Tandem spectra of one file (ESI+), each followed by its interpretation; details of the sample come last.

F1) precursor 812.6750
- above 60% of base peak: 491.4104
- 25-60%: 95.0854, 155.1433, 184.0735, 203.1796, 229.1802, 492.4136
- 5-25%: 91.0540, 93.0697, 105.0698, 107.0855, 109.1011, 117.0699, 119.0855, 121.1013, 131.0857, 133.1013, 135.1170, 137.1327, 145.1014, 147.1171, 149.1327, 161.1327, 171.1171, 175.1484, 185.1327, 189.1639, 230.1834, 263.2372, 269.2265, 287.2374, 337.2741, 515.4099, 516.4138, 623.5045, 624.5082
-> triacylglycerol; TG 48:6; C51H86O6; [M+NH4]+. Retention 25.3 min.
Fragment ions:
  91.0540 C7H7+
  93.0697 C7H9+
  95.0854 C7H11+
  105.0698 C8H9+
  107.0855 C8H11+
  109.1011 C8H13+
  117.0699 C9H9+
  119.0855 C9H11+
  121.1013 C9H13+
  131.0857 C10H11+
  133.1013 C10H13+
  135.1170 C10H15+
  137.1327 C10H17+
  145.1014 C11H13+
  147.1171 C11H15+
  149.1327 C11H17+
  155.1433 C10H19O+
  161.1327 C12H17+
  171.1171 C13H15+
  175.1484 C13H19+
  185.1327 C14H17+
  189.1639 C14H21+
  203.1796 C15H23+
  229.1802 C13H25O3+
  263.2372 C18H31O+
  269.2265 C20H29+
  287.2374 C20H31O+
  337.2741 C21H37O3+
  491.4104 C31H55O4+
  515.4099 C33H55O4+
  623.5045 C41H67O4+

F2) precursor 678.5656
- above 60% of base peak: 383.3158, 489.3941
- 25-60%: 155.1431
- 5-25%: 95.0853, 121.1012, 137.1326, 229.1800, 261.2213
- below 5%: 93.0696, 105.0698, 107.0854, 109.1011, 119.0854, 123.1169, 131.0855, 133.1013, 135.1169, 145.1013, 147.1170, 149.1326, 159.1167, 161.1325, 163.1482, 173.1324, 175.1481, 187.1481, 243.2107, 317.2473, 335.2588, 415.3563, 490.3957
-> Lipid: TG 38:3 (C41H72O6, [M+NH4]+). Sum composition; the individual chains are not resolved. Retention 23.0 min.
Fragment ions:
  95.0853 C7H11+
  121.1012 C9H13+
  135.1169 C10H15+
  137.1326 C10H17+
  155.1431 C10H19O+
  229.1800 C13H25O3+
  261.2213 C18H29O+
  383.3158 C23H43O4+
  489.3941 C31H53O4+

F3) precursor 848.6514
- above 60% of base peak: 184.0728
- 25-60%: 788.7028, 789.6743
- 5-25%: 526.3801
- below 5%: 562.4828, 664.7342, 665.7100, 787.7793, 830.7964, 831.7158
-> Level 3: PC O-42:6 | C50H90NO7P | [M+H]+. Sum composition; the individual chains are not resolved. Retention 22.8 min.
Fragment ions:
  184.0728 C5H15NO4P+
  526.3801 C30H55O5P+•
  562.4828 C35H64NO4+

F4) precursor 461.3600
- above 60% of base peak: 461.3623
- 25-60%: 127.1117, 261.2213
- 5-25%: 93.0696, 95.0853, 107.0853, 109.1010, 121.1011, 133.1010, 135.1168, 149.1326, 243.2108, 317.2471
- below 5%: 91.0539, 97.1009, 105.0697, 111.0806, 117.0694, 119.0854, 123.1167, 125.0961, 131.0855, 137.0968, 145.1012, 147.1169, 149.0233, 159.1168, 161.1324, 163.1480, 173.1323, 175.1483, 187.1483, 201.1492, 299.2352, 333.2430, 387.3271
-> Tentative composition C29H49O4+. May be an in-source fragment. Confidence 0.58. Retention 25.0 min.
Fragment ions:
  91.0539 C7H7+
  93.0696 C7H9+
  95.0853 C7H11+
  105.0697 C8H9+
  107.0853 C8H11+
  109.1010 C8H13+
  119.0854 C9H11+
  121.1011 C9H13+
  123.1167 C9H15+
  127.1117 C8H15O+
  131.0855 C10H11+
  133.1010 C10H13+
  135.1168 C10H15+
  145.1012 C11H13+
  147.1169 C11H15+
  149.0233 C8H5O3+
  149.1326 C11H17+
  159.1168 C12H15+
  161.1324 C12H17+
  163.1480 C12H19+
  173.1323 C13H17+
  175.1483 C13H19+
  187.1483 C14H19+
  201.1492 C11H21O3+
  243.2108 C18H27+
  261.2213 C18H29O+
  317.2471 C21H33O2+
  387.3271 C26H43O2+ (C3H6O2 lost)
  461.3623 C29H49O4+ precursor

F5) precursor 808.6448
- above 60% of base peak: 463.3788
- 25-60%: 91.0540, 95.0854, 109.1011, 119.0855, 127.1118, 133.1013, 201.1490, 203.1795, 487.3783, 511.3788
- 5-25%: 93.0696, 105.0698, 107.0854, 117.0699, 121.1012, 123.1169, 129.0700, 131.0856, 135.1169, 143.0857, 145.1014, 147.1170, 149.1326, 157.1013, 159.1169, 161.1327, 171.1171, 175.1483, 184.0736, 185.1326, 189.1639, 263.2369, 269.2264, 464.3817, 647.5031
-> Lipid: TG 48:8 (C51H82O6, [M+NH4]+). Retention 24.4 min.
Fragment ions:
  91.0540 C7H7+
  93.0696 C7H9+
  95.0854 C7H11+
  105.0698 C8H9+
  107.0854 C8H11+
  109.1011 C8H13+
  117.0699 C9H9+
  119.0855 C9H11+
  121.1012 C9H13+
  123.1169 C9H15+
  127.1118 C8H15O+
  129.0700 C10H9+
  131.0856 C10H11+
  133.1013 C10H13+
  135.1169 C10H15+
  143.0857 C11H11+
  145.1014 C11H13+
  147.1170 C11H15+
  149.1326 C11H17+
  157.1013 C12H13+
  159.1169 C12H15+
  161.1327 C12H17+
  171.1171 C13H15+
  175.1483 C13H19+
  185.1326 C14H17+
  189.1639 C14H21+
  201.1490 C11H21O3+
  203.1795 C15H23+
  263.2369 C18H31O+
  269.2264 C20H29+
  463.3788 C29H51O4+
  487.3783 C31H51O4+
  511.3788 C33H51O4+
  647.5031 C43H67O4+

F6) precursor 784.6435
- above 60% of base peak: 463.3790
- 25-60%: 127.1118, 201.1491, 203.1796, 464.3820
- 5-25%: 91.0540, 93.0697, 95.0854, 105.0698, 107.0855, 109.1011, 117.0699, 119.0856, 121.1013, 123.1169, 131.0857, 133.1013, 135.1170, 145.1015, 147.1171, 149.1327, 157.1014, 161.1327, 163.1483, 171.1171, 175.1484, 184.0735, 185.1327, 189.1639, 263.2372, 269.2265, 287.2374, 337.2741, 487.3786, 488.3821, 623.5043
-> [M+NH4]+ of TG 46:6, C49H82O6 (rule-based lipid annotation). Retention 24.6 min.
Fragment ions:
  91.0540 C7H7+
  93.0697 C7H9+
  95.0854 C7H11+
  105.0698 C8H9+
  107.0855 C8H11+
  109.1011 C8H13+
  117.0699 C9H9+
  119.0856 C9H11+
  121.1013 C9H13+
  123.1169 C9H15+
  127.1118 C8H15O+
  131.0857 C10H11+
  133.1013 C10H13+
  135.1170 C10H15+
  145.1015 C11H13+
  147.1171 C11H15+
  149.1327 C11H17+
  157.1014 C12H13+
  161.1327 C12H17+
  163.1483 C12H19+
  171.1171 C13H15+
  175.1484 C13H19+
  185.1327 C14H17+
  189.1639 C14H21+
  201.1491 C11H21O3+
  203.1796 C15H23+
  263.2372 C18H31O+
  269.2265 C20H29+
  287.2374 C20H31O+
  337.2741 C21H37O3+
  463.3790 C29H51O4+
  487.3786 C31H51O4+
  623.5043 C41H67O4+

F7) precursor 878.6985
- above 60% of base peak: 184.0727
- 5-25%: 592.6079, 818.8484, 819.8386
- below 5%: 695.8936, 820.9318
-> Lipid: PC O-44:5 (C52H96NO7P, [M+H]+). Retention 24.0 min.
Fragment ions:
  184.0727 C5H15NO4P+

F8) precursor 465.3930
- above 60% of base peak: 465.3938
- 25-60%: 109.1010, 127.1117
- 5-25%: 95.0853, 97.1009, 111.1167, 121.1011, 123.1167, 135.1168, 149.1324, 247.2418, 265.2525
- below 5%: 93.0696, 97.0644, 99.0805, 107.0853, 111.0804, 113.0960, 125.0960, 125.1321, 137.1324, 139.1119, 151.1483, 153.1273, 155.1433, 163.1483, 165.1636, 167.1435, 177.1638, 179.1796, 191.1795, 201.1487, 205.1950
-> Composition C29H53O4+; not identified further. Confidence 0.98. Retention 23.6 min.
Fragment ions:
  93.0696 C7H9+
  95.0853 C7H11+
  97.1009 C7H13+
  107.0853 C8H11+
  109.1010 C8H13+
  111.1167 C8H15+
  121.1011 C9H13+
  123.1167 C9H15+
  127.1117 C8H15O+
  135.1168 C10H15+
  137.1324 C10H17+
  139.1119 C9H15O+
  149.1324 C11H17+
  151.1483 C11H19+
  153.1273 C10H17O+
  163.1483 C12H19+
  165.1636 C12H21+
  247.2418 C18H31+
  265.2525 C18H33O+
  465.3938 C29H53O4+ precursor

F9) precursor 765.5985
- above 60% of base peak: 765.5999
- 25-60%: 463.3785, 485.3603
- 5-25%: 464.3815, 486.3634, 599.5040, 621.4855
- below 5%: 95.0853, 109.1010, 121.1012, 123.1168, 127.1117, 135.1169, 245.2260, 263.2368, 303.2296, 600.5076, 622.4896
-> Tentative composition C47H82NaO6+. Retention 24.9 min.
Fragment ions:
  95.0853 C7H11+
  109.1010 C8H13+
  127.1117 C8H15O+
  263.2368 C18H31O+
  303.2296 C18H32NaO2+
  463.3785 C29H51O4+
  599.5040 C39H67O4+
  621.4855 C39H66NaO4+
  765.5999 C47H82NaO6+ precursor

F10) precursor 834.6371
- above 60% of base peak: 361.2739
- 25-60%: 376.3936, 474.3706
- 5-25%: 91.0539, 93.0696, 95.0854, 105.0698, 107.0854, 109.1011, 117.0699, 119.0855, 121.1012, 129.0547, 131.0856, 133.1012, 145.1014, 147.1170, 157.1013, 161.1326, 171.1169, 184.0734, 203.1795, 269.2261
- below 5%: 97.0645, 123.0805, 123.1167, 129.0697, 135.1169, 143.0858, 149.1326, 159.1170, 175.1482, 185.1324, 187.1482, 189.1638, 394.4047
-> Composition C49H89NO7P+; not identified further. Likely class: Glycerophospholipids. Confidence 0.93. Retention 24.0 min.
Fragment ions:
  91.0539 C7H7+
  93.0696 C7H9+
  95.0854 C7H11+
  105.0698 C8H9+
  107.0854 C8H11+
  109.1011 C8H13+
  117.0699 C9H9+
  119.0855 C9H11+
  121.1012 C9H13+
  129.0547 C6H9O3+
  131.0856 C10H11+
  133.1012 C10H13+
  135.1169 C10H15+
  145.1014 C11H13+
  147.1170 C11H15+
  157.1013 C12H13+
  161.1326 C12H17+
  171.1169 C13H15+
  175.1482 C13H19+
  184.0734 C5H15NO4P+
  203.1795 C15H23+
  269.2261 C20H29+
  361.2739 C23H37O3+
  376.3936 C26H50N+
  394.4047 C26H52NO+
  474.3706 C26H53NO4P+

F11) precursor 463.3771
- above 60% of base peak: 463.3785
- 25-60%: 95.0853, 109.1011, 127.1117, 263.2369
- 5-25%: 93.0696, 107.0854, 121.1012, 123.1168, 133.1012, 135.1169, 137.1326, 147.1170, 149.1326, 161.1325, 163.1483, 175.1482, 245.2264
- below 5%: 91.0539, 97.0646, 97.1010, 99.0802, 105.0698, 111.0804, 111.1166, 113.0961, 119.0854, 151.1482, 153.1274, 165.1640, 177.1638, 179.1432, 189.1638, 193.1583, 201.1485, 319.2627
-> Composition C29H51O4+; not identified further. Confidence 1.00. Retention 25.5 min.
Fragment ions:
  91.0539 C7H7+
  93.0696 C7H9+
  95.0853 C7H11+
  97.1010 C7H13+
  105.0698 C8H9+
  107.0854 C8H11+
  109.1011 C8H13+
  119.0854 C9H11+
  121.1012 C9H13+
  123.1168 C9H15+
  127.1117 C8H15O+
  133.1012 C10H13+
  135.1169 C10H15+
  137.1326 C10H17+
  147.1170 C11H15+
  149.1326 C11H17+
  151.1482 C11H19+
  161.1325 C12H17+
  163.1483 C12H19+
  175.1482 C13H19+
  189.1638 C14H21+
  201.1485 C11H21O3+
  245.2264 C18H29+
  263.2369 C18H31O+
  463.3785 C29H51O4+ precursor

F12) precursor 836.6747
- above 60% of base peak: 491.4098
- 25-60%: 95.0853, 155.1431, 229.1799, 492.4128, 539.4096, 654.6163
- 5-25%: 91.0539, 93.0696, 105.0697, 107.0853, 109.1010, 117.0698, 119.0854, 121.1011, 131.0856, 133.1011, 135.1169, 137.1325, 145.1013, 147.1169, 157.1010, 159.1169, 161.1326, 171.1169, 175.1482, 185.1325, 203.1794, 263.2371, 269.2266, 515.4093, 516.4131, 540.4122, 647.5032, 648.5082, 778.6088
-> Composition C53H90NO6+; not identified further. Confidence 0.99. Retention 25.1 min.
Fragment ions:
  91.0539 C7H7+
  93.0696 C7H9+
  95.0853 C7H11+
  105.0697 C8H9+
  107.0853 C8H11+
  109.1010 C8H13+
  117.0698 C9H9+
  119.0854 C9H11+
  121.1011 C9H13+
  131.0856 C10H11+
  133.1011 C10H13+
  135.1169 C10H15+
  137.1325 C10H17+
  145.1013 C11H13+
  147.1169 C11H15+
  155.1431 C10H19O+
  157.1010 C12H13+
  159.1169 C12H15+
  161.1326 C12H17+
  171.1169 C13H15+
  175.1482 C13H19+
  185.1325 C14H17+
  203.1794 C15H23+
  229.1799 C13H25O3+
  263.2371 C18H31O+
  269.2266 C20H29+
  491.4098 C31H55O4+
  515.4093 C33H55O4+
  539.4096 C35H55O4+
  647.5032 C43H67O4+
  648.5082 C43H68O4+•
  654.6163 C44H80NO2+
  778.6088 C50H82O6+•

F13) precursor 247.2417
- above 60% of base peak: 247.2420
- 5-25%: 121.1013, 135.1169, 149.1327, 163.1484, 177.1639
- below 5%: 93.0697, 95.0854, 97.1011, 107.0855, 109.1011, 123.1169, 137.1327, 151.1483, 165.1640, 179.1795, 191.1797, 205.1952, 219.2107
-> Composition C18H31+; not identified further. May be an in-source fragment. Confidence 1.00. Retention 9.6 min.
Fragment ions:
  93.0697 C7H9+
  95.0854 C7H11+
  97.1011 C7H13+
  107.0855 C8H11+
  109.1011 C8H13+
  121.1013 C9H13+
  123.1169 C9H15+
  135.1169 C10H15+
  137.1327 C10H17+
  149.1327 C11H17+ (C7H14 lost)
  151.1483 C11H19+ (C7H12 lost)
  163.1484 C12H19+ (C6H12 lost)
  165.1640 C12H21+ (C6H10 lost)
  177.1639 C13H21+ (C5H10 lost)
  179.1795 C13H23+ (C5H8 lost)
  191.1797 C14H23+ (C4H8 lost)
  205.1952 C15H25+ (C3H6 lost)
  247.2420 C18H31+ precursor

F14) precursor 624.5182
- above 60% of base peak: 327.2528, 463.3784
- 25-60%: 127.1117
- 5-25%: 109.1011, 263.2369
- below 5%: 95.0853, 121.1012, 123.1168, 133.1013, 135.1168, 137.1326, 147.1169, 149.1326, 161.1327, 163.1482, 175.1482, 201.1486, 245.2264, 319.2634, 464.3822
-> Level 3: TG 34:2 | C37H66O6 | [M+NH4]+. Only the total of carbons and double bonds is known. Retention 21.5 min.
Fragment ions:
  109.1011 C8H13+
  127.1117 C8H15O+
  263.2369 C18H31O+
  327.2528 C19H35O4+
  463.3784 C29H51O4+

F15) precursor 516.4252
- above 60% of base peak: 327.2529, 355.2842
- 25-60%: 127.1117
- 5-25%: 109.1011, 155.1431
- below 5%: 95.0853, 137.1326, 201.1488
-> Likely formula C29H54O6 ([M+NH4]+, ion C29H58NO6+). Confidence 0.99. Retention 16.6 min.
Fragment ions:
  109.1011 C8H13+
  127.1117 C8H15O+
  155.1431 C10H19O+
  327.2529 C19H35O4+
  355.2842 C21H39O4+

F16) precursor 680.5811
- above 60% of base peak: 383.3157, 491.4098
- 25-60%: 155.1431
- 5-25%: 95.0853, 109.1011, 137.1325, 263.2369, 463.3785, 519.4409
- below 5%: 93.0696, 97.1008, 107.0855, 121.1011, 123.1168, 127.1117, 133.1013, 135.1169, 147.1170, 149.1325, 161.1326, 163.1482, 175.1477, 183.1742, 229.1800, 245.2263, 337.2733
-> [M+NH4]+ of TG 38:2, C41H74O6 (rule-based lipid annotation). Retention 23.9 min.
Fragment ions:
  95.0853 C7H11+
  109.1011 C8H13+
  123.1168 C9H15+
  137.1325 C10H17+
  155.1431 C10H19O+
  229.1800 C13H25O3+
  263.2369 C18H31O+
  383.3157 C23H43O4+
  463.3785 C29H51O4+
  491.4098 C31H55O4+
  519.4409 C33H59O4+

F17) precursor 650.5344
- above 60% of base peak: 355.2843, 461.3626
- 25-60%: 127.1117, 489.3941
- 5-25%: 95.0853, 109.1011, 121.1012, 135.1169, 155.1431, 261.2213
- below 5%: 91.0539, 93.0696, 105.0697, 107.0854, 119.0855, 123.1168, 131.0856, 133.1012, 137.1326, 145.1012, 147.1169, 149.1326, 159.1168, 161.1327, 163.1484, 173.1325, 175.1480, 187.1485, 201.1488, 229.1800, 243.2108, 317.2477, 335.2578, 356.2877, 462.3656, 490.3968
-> triacylglycerol; TG 36:3; C39H68O6; [M+NH4]+. Only the total of carbons and double bonds is known. Retention 21.8 min.
Fragment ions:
  93.0696 C7H9+
  95.0853 C7H11+
  107.0854 C8H11+
  109.1011 C8H13+
  121.1012 C9H13+
  127.1117 C8H15O+
  135.1169 C10H15+
  137.1326 C10H17+
  149.1326 C11H17+
  155.1431 C10H19O+
  261.2213 C18H29O+
  355.2843 C21H39O4+
  461.3626 C29H49O4+
  489.3941 C31H53O4+

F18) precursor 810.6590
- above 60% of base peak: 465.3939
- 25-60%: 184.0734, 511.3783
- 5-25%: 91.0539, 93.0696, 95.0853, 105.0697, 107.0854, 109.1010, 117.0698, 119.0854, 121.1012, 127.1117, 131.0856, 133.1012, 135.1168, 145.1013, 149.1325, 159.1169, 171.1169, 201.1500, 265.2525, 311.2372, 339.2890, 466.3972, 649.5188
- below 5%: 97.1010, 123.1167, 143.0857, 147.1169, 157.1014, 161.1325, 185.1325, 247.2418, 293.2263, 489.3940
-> Lipid: TG 48:7 (C51H84O6, [M+NH4]+). Retention 25.0 min.
Fragment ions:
  91.0539 C7H7+
  93.0696 C7H9+
  95.0853 C7H11+
  97.1010 C7H13+
  105.0697 C8H9+
  107.0854 C8H11+
  109.1010 C8H13+
  117.0698 C9H9+
  119.0854 C9H11+
  121.1012 C9H13+
  127.1117 C8H15O+
  131.0856 C10H11+
  133.1012 C10H13+
  135.1168 C10H15+
  145.1013 C11H13+
  149.1325 C11H17+
  157.1014 C12H13+
  159.1169 C12H15+
  161.1325 C12H17+
  171.1169 C13H15+
  247.2418 C18H31+
  265.2525 C18H33O+
  293.2263 C22H29+
  311.2372 C22H31O+
  339.2890 C21H39O3+
  465.3939 C29H53O4+
  489.3940 C31H53O4+
  511.3783 C33H51O4+
  649.5188 C43H69O4+

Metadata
Species: Homo sapiens
Instrument: LTQ Velos ETD
Method: LC-MS/MS lipidomics positive mode
Clinical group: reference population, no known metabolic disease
Material: blood plasma
Project: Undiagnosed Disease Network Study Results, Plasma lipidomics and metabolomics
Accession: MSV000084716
